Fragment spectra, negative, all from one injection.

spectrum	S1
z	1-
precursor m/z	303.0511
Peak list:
109.0295 / 43.9 <C6H5O2- loss of C9H6O5>
193.0142 / 53.4 <C9H5O5- loss of C6H6O2>
241.0506 / 37.4 <C14H9O4- loss of CH2O3>
259.0612 / 100.0 <C14H11O5- loss of CO2>
303.0508 / 22.9 <C15H11O7- (precursor)>
END
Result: Composition C15H11O7-; not identified further. Class: Benzene and substituted derivatives.

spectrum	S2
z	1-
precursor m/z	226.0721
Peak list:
94.0299 / 24.7 <C5H4NO- loss of C5H8O4>
108.0455 / 73.2 <C6H6NO- loss of C4H6O4>
134.0612 / 25.7 <C8H8NO- loss of C2H4O4>
138.0561 / 44.6 <C7H8NO2- loss of C3H4O3>
152.0717 / 40.0 <C8H10NO2- loss of C2H2O3>
164.0716 / 72.1 <C9H10NO2- loss of CH2O3>
181.0717 / 65.1
182.0459 / 38.8 <C8H8NO4- loss of C2H4O>
202.0788 / 28.1
226.0714 / 100.0 <C10H12NO5- (precursor)>
END
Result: Likely formula C10H13NO5 ([M-H]-, ion C10H12NO5-).

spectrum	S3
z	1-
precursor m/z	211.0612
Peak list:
121.0658 / 21.4 <C8H9O- loss of C2H2O4>
125.0607 / 14.5 <C7H9O2- loss of C3H2O3>
149.0607 / 27.6 <C9H9O2- loss of CH2O3>
151.0398 / 12.8 <C8H7O3- loss of C2H4O2>
152.0478 / 100.0 <C8H8O3-•>
167.0712 / 23.5 <C9H11O3- loss of CO2>
193.0503 / 46.4 <C10H9O4- loss of H2O>
196.0374 / 43.3 <C9H8O5-•>
202.0788 / 19.7
211.0609 / 65.3 <C10H11O5- (precursor)>
END
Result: Composition C10H11O5-; not identified further.

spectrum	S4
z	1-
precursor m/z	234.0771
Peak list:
120.0455 / 23.5 <C7H6NO- loss of C5H6O3>
148.0405 / 33.0 <C8H6NO2- loss of C4H6O2>
186.0560 / 7.5 <C11H8NO2- loss of CH4O2>
202.0788 / 7.0
234.0773 / 100.0 <C12H12NO4- (precursor)>
END
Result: Likely formula C12H13NO4 ([M-H]-, ion C12H12NO4-).
Candidates for C12H13NO4 [M-H]-, with the chance of each: 4-(3-oxo-1,4-benzoxazin-4-yl)butanoic acid, O=C(O)CCCN1C(=O)COc2ccccc21 18%; not listed 82%

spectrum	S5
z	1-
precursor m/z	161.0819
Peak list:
57.0347 / 11.7 <C3H5O- loss of C4H8O3>
59.0140 / 100.0 <C2H3O2- loss of C5H10O2>
71.0139 / 26.1 <C3H3O2- loss of C4H10O2>
73.0296 / 29.1 <C3H5O2- loss of C4H8O2>
85.0296 / 26.8 <C4H5O2- loss of C3H8O2>
85.0660 / 82.6 <C5H9O- loss of C2H4O3>
101.0245 / 16.4 <C4H5O3- loss of C3H8O>
113.0246 / 19.4 <C5H5O3- loss of C2H8O>
131.0351 / 9.6 <C5H7O4- loss of C2H6>
161.0820 / 81.2 <C7H13O4- (precursor)>
END
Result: Composition C7H13O4-; not identified further.

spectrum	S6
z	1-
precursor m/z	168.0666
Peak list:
66.0349 / 16.3 <C4H4N- loss of C4H6O3>
124.0405 / 100.0 <C6H6NO2- loss of C2H4O>
168.0666 / 56.8 <C8H10NO3- (precursor)>
END
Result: Composition C8H10NO3-; not identified further.

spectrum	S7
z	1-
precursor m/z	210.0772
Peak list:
59.0139 / 22.5 <C2H3O2- loss of C8H9NO2>
85.0295 / 94.9 <C4H5O2- loss of C6H7NO2>
96.0819 / 43.4 <C6H10N- loss of C4H2O4>
148.0769 / 29.4 <C9H10NO- loss of CH2O3>
149.0608 / 24.0 <C9H9O2- loss of CH3NO2>
152.0480 / 87.1 <C8H8O3-•>
166.0873 / 100.0 <C9H12NO2- loss of CO2>
193.0505 / 39.6 <C10H9O4- loss of NH3>
196.0377 / 35.4
210.0772 / 72.1 <C10H12NO4- (precursor)>
END
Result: Composition C10H12NO4-; not identified further.

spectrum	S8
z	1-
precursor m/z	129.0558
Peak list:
83.0502 / 22.7 <C5H7O- loss of CH2O2>
85.0295 / 7.6 <C4H5O2- loss of C2H4O>
111.0452 / 8.1 <C6H7O2- loss of H2O>
129.0558 / 100.0 <C6H9O3- (precursor)>
END
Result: Composition C6H9O3-; not identified further.

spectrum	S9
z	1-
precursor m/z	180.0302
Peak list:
59.0139 / 7.5 <C2H3O2- loss of C6H3NO2>
71.0139 / 6.9 <C3H3O2- loss of C5H3NO2>
89.0244 / 9.3
101.0244 / 8.5
136.0405 / 91.9 <C7H6NO2- loss of CO2>
180.0304 / 100.0 <C8H6NO4- (precursor)>
END
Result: Likely formula C8H7NO4 ([M-H]-, ion C8H6NO4-).
Candidates for C8H7NO4 [M-H]-, with the chance of each: 4-Nitrophenylacetic acid, O=C(O)Cc1ccc([N+](=O)[O-])cc1 16%; not listed 84%

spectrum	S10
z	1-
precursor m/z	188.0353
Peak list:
144.0456 / 100.0 <C9H6NO- loss of CO2>
188.0354 / 39.7 <C10H6NO3- (precursor)>
END
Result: Likely formula C10H7NO3 ([M-H]-, ion C10H6NO3-).
Candidates for C10H7NO3 [M-H]-, with the chance of each: Kynurenic acid, O=C(O)c1cc(=O)c2ccccc2[nH]1 16%; 4-oxo-1H-quinoline-3-carboxylic acid, O=C(O)c1cnc2ccccc2c1O 5%; not listed 79%

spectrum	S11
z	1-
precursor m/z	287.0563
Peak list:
109.0295 / 10.1 <C6H5O2- loss of C9H6O4>
202.0788 / 5.8
243.0663 / 14.4 <C14H11O4- loss of CO2>
287.0562 / 100.0 <C15H11O6- (precursor)>
END
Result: Likely formula C15H12O6 ([M-H]-, ion C15H11O6-).
Candidates for C15H12O6 [M-H]-, with the chance of each: O=C(Cc1cccc(O)c1C(=O)O)c1ccc(O)c(O)c1 14%; O=C(O)c1c(O)cc(C=Cc2ccc(O)cc2O)cc1O 9%; 2,2,3,5-tetrahydroxy-3-phenylchromen-4-one, O=C1c2c(O)cccc2OC(O)(O)C1(O)c1ccccc1 7%; not listed 70%

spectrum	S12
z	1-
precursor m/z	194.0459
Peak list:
108.0455 / 73.9 <C6H6NO- loss of C3H2O3>
150.0559 / 7.3 <C8H8NO2- loss of CO2>
152.0353 / 45.8 <C7H6NO3- loss of C2H2O>
194.0458 / 100.0 <C9H8NO4- (precursor)>
END
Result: Likely formula C9H9NO4 ([M-H]-, ion C9H8NO4-). Class: Benzene and substituted derivatives.

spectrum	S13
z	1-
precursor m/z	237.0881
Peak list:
120.0455 / 20.8 <C7H6NO- loss of C4H7NO3>
147.0562 / 22.9 <C8H7N2O- loss of C3H6O3>
149.0719 / 14.7 <C8H9N2O- loss of C3H4O3>
175.0512 / 100.0 <C9H7N2O2- loss of C2H6O2>
175.0861 / 10.3
193.0617 / 87.7 <C9H9N2O3- loss of C2H4O>
202.0788 / 11.9
237.0879 / 54.3 <C11H13N2O4- (precursor)>
END
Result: Composition C11H13N2O4-; not identified further.

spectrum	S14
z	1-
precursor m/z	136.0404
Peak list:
93.0219 / 1.2
94.0299 / 16.2 <C5H4NO- loss of C2H2O>
109.0170 / 4.1 <C5H3NO2-•>
136.0406 / 100.0 <C7H6NO2- (precursor)>
END
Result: Composition C7H6NO2-; not identified further. Possibly formed in the source.

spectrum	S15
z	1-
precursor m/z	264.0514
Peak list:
146.0615 / 20.1 <C9H8NO- loss of C3H2O5>
162.0563 / 55.9 <C9H8NO2- loss of C3H2O4>
188.0356 / 21.7 <C10H6NO3- loss of C2H4O3>
190.0513 / 47.1 <C10H8NO3- loss of C2H2O3>
234.0413 / 100.0 <C11H8NO5- loss of CH2O>
264.0518 / 26.7 <C12H10NO6- (precursor)>
END
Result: Likely formula C12H11NO6 ([M-H]-, ion C12H10NO6-).

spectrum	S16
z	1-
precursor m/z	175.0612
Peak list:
59.0139 / 7.0 <C2H3O2- acetate or sugar cross-ring ion>
72.9931 / 18.4
85.0659 / 50.3 <C5H9O- loss of C2H2O4>
113.0609 / 42.9 <C6H9O2- loss of CH2O3>
115.0402 / 95.5 <C5H7O3- (piece *C(O)(C(=O)O)C(C)C)>
120.0456 / 8.6
131.0714 / 8.2 <C6H11O3- loss of CO2>
157.0505 / 10.2 <C7H9O4- loss of H2O>
175.0618 / 100.0 <C7H11O5- (precursor)>
END
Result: Level 2: 2-Isopropylmalic acid | C7H12O5 | [M-H]- | CC(C)C(O)(CC(=O)O)C(=O)O. (Fatty Acyls).

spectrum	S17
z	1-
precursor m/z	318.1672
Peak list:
84.0091 / 7.5 <C3H2NO2->
85.0408 / 9.3 <C3H5N2O->
113.0357 / 9.8 <C4H5N2O2->
130.0875 / 60.0 <C6H12NO2- loss of C7H12N2O4>
143.0463 / 21.0 <C5H7N2O3- loss of C8H17NO3>
143.1191 / 100.0 <C7H15N2O- loss of C6H9NO5>
200.1405 / 28.9 <C9H18N3O2- loss of C4H6O4>
244.1304 / 6.6 <C10H18N3O4- loss of C3H6O2>
274.1410 / 92.1 <C11H20N3O5- loss of C2H4O>
318.1674 / 25.5 <C13H24N3O6- (precursor)>
END
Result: Likely formula C13H25N3O6 ([M-H]-, ion C13H24N3O6-).

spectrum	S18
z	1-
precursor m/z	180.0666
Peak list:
59.0139 / 21.6 <C2H3O2- loss of C7H7NO>
71.0139 / 16.7 <C3H3O2- loss of C6H7NO>
89.0245 / 22.7 <C3H5O3- loss of C6H5N>
101.0245 / 17.6 <C4H5O3- loss of C5H5N>
136.0405 / 13.0 <C7H6NO2- loss of C2H4O>
138.0562 / 98.9 <C7H8NO2- loss of C2H2O>
180.0666 / 100.0 <C9H10NO3- (precursor)>
END
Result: Composition C9H10NO3-; not identified further.

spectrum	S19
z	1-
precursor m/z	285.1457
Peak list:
131.0826 / 12.7 <C5H11N2O2- loss of C8H10O3>
173.0931 / 22.7 <C7H13N2O3- loss of C6H8O2>
202.0788 / 5.9
243.1350 / 9.0 <C11H19N2O4- loss of C2H2O>
285.1457 / 100.0 <C13H21N2O5- (precursor)>
END
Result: Likely formula C13H22N2O5 ([M-H]-, ion C13H21N2O5-). Class: Carboxylic acids and derivatives.
Candidates for C13H22N2O5 [M-H]-, with the chance of each: CC(=O)NC(CCCNC(=O)C=C(C)CCO)C(=O)O (in silico) 14%; not listed 86%

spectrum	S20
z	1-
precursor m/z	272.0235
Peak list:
80.9652 / 4.1 <HO3S- loss of C10H9NO3>
148.0405 / 5.6 <C8H6NO2- loss of C2H4O4S>
176.0354 / 15.1 <C9H6NO3- loss of CH4O3S>
177.0432 / 61.9 <C9H7NO3-•>
192.0304 / 2.2
192.0668 / 100.0 <C10H10NO3- loss of SO3>
202.0788 / 5.9
209.0330 / 7.6
272.0236 / 61.8 <C10H10NO6S- (precursor)>
END
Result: Composition C10H10NO6S-; not identified further.

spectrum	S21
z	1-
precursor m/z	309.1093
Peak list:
108.0455 / 21.4 <C6H6NO->
119.0251 / 32.7
120.0455 / 20.4 <C7H6NO- loss of C7H11NO5>
122.0612 / 23.9 <C7H8NO- loss of C7H9NO5>
161.0720 / 25.0 <C9H9N2O- loss of C5H8O5>
177.0669 / 100.0 <C9H9N2O2- loss of C5H8O4>
202.0788 / 22.4
203.0825 / 77.6 <C11H11N2O2- loss of C3H6O4>
221.0566 / 26.5 <C10H9N2O4- loss of C4H8O2>
265.0829 / 84.1 <C12H13N2O5- loss of C2H4O>
END
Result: Likely formula C14H18N2O6 ([M-H]-, ion C14H17N2O6-).

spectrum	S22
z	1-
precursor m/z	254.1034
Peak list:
72.0217 / 15.5
108.0455 / 14.6 <C6H6NO- loss of C6H10O4>
148.0768 / 28.2 <C9H10NO- loss of C3H6O4>
166.0873 / 20.7 <C9H12NO2- loss of C3H4O3>
192.0668 / 47.0 <C10H10NO3- loss of C2H6O2>
192.1021 / 21.5 <C11H14NO2- loss of CH2O3>
202.0788 / 15.1
210.0773 / 53.5 <C10H12NO4- loss of C2H4O>
236.0930 / 11.4 <C12H14NO4- loss of H2O>
254.1034 / 100.0 <C12H16NO5- (precursor)>
END
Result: Composition C12H16NO5-; not identified further.

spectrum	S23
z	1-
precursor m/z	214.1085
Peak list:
98.0612 / 3.9 <C5H8NO- loss of C5H8O3>
102.0562 / 91.4 <C4H8NO2- loss of C6H8O2>
111.0453 / 3.0
184.0979 / 28.5 <C9H14NO3- loss of CH2O>
196.0979 / 10.0 <C10H14NO3- loss of H2O>
202.0788 / 7.0
214.1086 / 100.0 <C10H16NO4- (precursor)>
END
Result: Likely formula C10H17NO4 ([M-H]-, ion C10H16NO4-).
Candidates for C10H17NO4 [M-H]-, with the chance of each: Fuscoatramide, CC(=CC(=O)NCCCC(=O)O)CCO 33%; not listed 67%

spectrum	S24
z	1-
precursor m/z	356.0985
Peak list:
72.9932 / 14.7 <C2HO3->
109.0170 / 72.3 <C5H3NO2-•>
110.0248 / 58.4 <C5H4NO2->
137.0245 / 12.3 <C7H5O3->
164.0497 / 11.2
165.0560 / 13.9 <C9H9O3- loss of C6H9NO6>
202.0788 / 23.2
240.0878 / 39.3 <C11H14NO5- loss of C4H4O4>
320.0778 / 100.0 <C15H14NO7- loss of 2 H2O>
338.0883 / 25.0 <C15H16NO8- loss of H2O>
END
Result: Ion C15H18NO9-; neutral C15H19NO9, RDBE 7; structure open.

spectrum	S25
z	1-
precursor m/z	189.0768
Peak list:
59.0139 / 16.7 <C2H3O2- loss of C6H10O3>
85.0659 / 100.0 <C5H9O- loss of C3H4O4>
127.0765 / 51.3 <C7H11O2- loss of CH2O3>
129.0557 / 21.8 <C6H9O3- loss of C2H4O2>
189.0770 / 73.2 <C8H13O5- (precursor)>
END
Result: Composition C8H13O5-; not identified further.

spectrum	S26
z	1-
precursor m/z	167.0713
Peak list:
123.0452 / 5.9 <C7H7O2- loss of C2H4O>
149.0608 / 11.3 <C9H9O2- loss of H2O>
151.0399 / 3.8
152.0480 / 100.0 <C8H8O3-•>
167.0712 / 42.0 <C9H11O3- (precursor)>
END
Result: Likely formula C9H12O3 ([M-H]-, ion C9H11O3-).
Candidates for C9H12O3 [M-H]-, with the chance of each: 3,6-dihydroxy-4,5,6-trimethylcyclohexa-2,4-dien-1-one, CC1=C(C)C(C)(O)C(=O)C=C1O 11%; 5-hydroxy-2,3,5-trimethylcyclohex-2-ene-1,4-dione, CC1=C(C)C(=O)C(C)(O)CC1=O 8%; 5-hydroxy-2,5,6-trimethylcyclohex-2-ene-1,4-dione, CC1=CC(=O)C(C)(O)C(C)C1=O 5%; 2-Cyclohexene-1,4-dione, 2-hydroxy-3,5,5-trimethyl-, CC1=C(O)C(=O)CC(C)(C)C1=O 5%; not listed 71%

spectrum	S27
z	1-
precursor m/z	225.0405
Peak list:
84.0454 / 7.5
95.0502 / 6.6 <C6H7O- loss of C4H2O5>
102.0197 / 33.0
137.0608 / 99.6 <C8H9O2- loss of C2O4>
146.0459 / 9.5
163.0399 / 10.2 <C9H7O3- loss of CH2O3>
181.0482 / 35.7
202.0788 / 9.5
225.0406 / 100.0 <C10H9O6- (precursor)>
END
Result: Likely formula C10H10O6 ([M-H]-, ion C10H9O6-).
Candidates for C10H10O6 [M-H]-, with the chance of each: O=C(O)CCc1cc(O)cc(O)c1C(=O)O (in silico) 11%; 2-[4-(carboxymethyl)-2,5-dihydroxyphenyl]acetic acid, O=C(O)Cc1cc(O)c(CC(=O)O)cc1O 4%; not listed 85%

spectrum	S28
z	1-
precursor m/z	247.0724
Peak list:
131.0617 / 8.5 <C8H7N2- loss of C4H4O4>
157.0772 / 24.3 <C10H9N2- loss of C2H2O4>
159.0565 / 11.4 <C9H7N2O- loss of C3H4O3>
163.0039 / 90.7
173.0720 / 43.4 <C10H9N2O- loss of C2H2O3>
175.0878 / 34.6 <C10H11N2O- loss of C2O3>
202.0788 / 10.9
203.0828 / 73.1 <C11H11N2O2- loss of CO2>
247.0731 / 100.0 <C12H11N2O4- (precursor)>
END
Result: Likely formula C12H12N2O4 ([M-H]-, ion C12H11N2O4-).

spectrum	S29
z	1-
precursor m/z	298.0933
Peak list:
116.0506 / 19.7 <C8H6N- loss of C5H10O7>
178.0510 / 100.0 <C9H8NO3- loss of C4H8O4>
202.0788 / 9.9
226.1561 / 6.9
END
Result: Composition C13H16NO7-; not identified further.
Candidates for C13H17NO7 [M-H]-, with the chance of each: N-(4-carboxyphenyl)hexopyranosylamine, O=C(O)c1ccc(NC2OC(CO)C(O)C(O)C2O)cc1 8%; O=C(O)c1ccccc1NC1OC(CO)C(O)C(O)C1O 4%; not listed 88%

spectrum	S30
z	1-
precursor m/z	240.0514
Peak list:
67.0190 / 10.4 <C4H3O- loss of C6H7NO5>
124.0405 / 12.6 <C6H6NO2- loss of C4H4O4>
152.0354 / 35.6 <C7H6NO3- loss of C3H4O3>
163.0639 / 17.5
178.0511 / 61.8 <C9H8NO3- loss of CH2O3>
178.0871 / 34.7
196.0270 / 19.5
196.0615 / 100.0 <C9H10NO4- loss of CO2>
202.0788 / 31.4
240.0518 / 44.8 <C10H10NO6- (precursor)>
END
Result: Likely formula C10H11NO6 ([M-H]-, ion C10H10NO6-). Class: Carboxylic acids and derivatives.
